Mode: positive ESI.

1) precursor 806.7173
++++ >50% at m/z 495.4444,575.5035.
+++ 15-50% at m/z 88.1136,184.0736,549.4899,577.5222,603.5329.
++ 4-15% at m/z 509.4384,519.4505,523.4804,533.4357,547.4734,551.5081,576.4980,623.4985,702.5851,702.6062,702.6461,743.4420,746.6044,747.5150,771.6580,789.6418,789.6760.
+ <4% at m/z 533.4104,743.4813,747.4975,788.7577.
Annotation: Ion C50H96NO6+, likely [M+NH4]+ of C50H92O6; structure open. Class: Glycerolipids. Confidence 0.92. Elutes at 559 s.
Annotated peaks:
- 603.5329 = C39H71O4+
- 577.5222 = C37H69O4+
- 576.4980 = C36H66NO4+
- 575.5035 = C37H67O4+
- 549.4899 = C35H65O4+
- 547.4734 = C35H63O4+
- 184.0736 = C9H12O4+•

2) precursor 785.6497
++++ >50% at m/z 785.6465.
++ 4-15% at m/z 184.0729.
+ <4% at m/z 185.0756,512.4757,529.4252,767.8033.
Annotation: Level 3: SM 40:2;O2 | C45H89N2O6P | [M+H]+. Elutes at 601 s.
Annotated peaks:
- 785.6465 = C45H90N2O6P+ (precursor)
- 184.0729 = C5H15NO4P+

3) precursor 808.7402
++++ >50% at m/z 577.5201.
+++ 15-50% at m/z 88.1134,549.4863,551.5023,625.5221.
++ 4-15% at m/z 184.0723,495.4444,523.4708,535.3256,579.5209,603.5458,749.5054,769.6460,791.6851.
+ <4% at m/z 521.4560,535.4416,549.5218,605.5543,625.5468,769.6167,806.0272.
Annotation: Ion C50H98NO6+, likely [M+NH4]+ of C50H94O6; structure open. Class: Glycerolipids. Confidence 0.94. Elutes at 574 s.
Annotated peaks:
- 577.5201 = C37H69O4+
- 551.5023 = C35H67O4+
- 549.4863 = C35H65O4+
- 523.4708 = C33H63O4+
- 184.0723 = C9H12O4+•

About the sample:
Organism: Homo sapiens
Material: plasma
Study: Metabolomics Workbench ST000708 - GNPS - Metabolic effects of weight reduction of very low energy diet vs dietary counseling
